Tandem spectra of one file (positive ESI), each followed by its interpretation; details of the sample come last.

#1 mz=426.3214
121.0647; 100 C8H9O+ / 349.2737; 95 C22H37O3+ (C2H7NO2 lost) / 331.2630; 64 C22H35O2+ (C2H9NO3 lost) / 109.1012; 60 C8H13+ / 57.0703; 55 C4H9+ / 95.0855; 53 C7H11+ / 71.0858; 49 C5H11+ / 249.2212; 47 C17H29O+ (C7H15NO4 lost) / 81.0700; 34 C6H9+ / 93.0699; 33 C7H9+
What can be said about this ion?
C24H44NO5+; most likely C24H40O5 as [M+NH4]+. No structure assigned. Retention 8.1 min.
Ranked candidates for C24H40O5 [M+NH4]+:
- CCCCCCCCCCCCCCCCC(=O)C1(O)C(=O)C=CC1OC(C)=O, p=0.06
- CCCCCCCCCCCCCC(=O)CC(CC1CC=CC(=O)O1)OC(C)=O (in silico), p=0.05
- not listed, p=0.89

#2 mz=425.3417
95.0855; 100 C7H11+ / 109.1012; 94 C8H13+ / 121.1011; 61 / 191.1792; 61 C14H23+ / 203.1794; 60 C15H23+ / 107.0855; 60 C8H11+ / 97.1012; 60 C7H13+ / 135.1167; 58 / 81.0701; 56 C6H9+ / 133.1012; 55
What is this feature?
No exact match. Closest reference: Ursolic acid, CC1CCC2(C(=O)O)CCC3(C)C(=CCC4C5(C)CCC(O)C(C)(C)C5CCC43C)C2C1C ([M+H-H2O]+ 439.3571), shifted by -14.0157 (-CH2). That gives C29H45O2+. The scaffold is a hypothesis. Retention 8.3 min.

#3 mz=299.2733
299.2730; 100 precursor / 95.0856; 30 C7H11+ / 161.1323; 29 / 109.1010; 23 C8H13+ (C14H22 lost) / 189.1636; 20 C14H21+ (C8H14 lost) / 203.1791; 18 C15H23+ (C7H12 lost) / 135.1167; 17 / 81.0700; 16 C6H9+ / 147.1163; 16 / 175.1479; 15 C13H19+ (C9H16 lost)
Annotation?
The ion is C22H35+. Retention 8.4 min.

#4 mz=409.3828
95.0856; 100 C7H11+ / 109.1012; 86 C8H13+ / 149.1324; 49 C11H17+ / 123.1169; 45 / 163.1481; 44 C12H19+ / 135.1168; 44 / 121.1012; 40 / 81.0701; 39 C6H9+ / 191.1791; 38 C14H23+ / 69.0702; 34 C5H9+
What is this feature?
The ion is C30H49+. Retention 8.5 min.

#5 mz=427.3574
427.3560; 100 precursor / 95.0855; 64 C7H11+ / 109.1012; 58 C8H13+ / 83.0858; 44 C6H11+ / 69.0702; 41 C5H9+ / 81.0701; 40 C6H9+ / 409.3464; 35 C29H45O+ (H2O lost) / 107.0854; 35 C8H11+ / 121.1014; 31 / 149.1320; 30 C11H17+
What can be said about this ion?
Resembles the [M+H-H2O]+ spectrum of Dipterocarpol (CC(C)=CCCC(C)(O)C1CCC2(C)C1CCC1C3(C)CCC(=O)C(C)(C)C3CCC12C, m/z 425.3778); the precursor differs by +O -CH2. Ion formula C29H47O2+. The scaffold is a hypothesis. Retention 8.7 min.

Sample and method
Source given for the study: environmental samples
Instrument: Q Exactive
Study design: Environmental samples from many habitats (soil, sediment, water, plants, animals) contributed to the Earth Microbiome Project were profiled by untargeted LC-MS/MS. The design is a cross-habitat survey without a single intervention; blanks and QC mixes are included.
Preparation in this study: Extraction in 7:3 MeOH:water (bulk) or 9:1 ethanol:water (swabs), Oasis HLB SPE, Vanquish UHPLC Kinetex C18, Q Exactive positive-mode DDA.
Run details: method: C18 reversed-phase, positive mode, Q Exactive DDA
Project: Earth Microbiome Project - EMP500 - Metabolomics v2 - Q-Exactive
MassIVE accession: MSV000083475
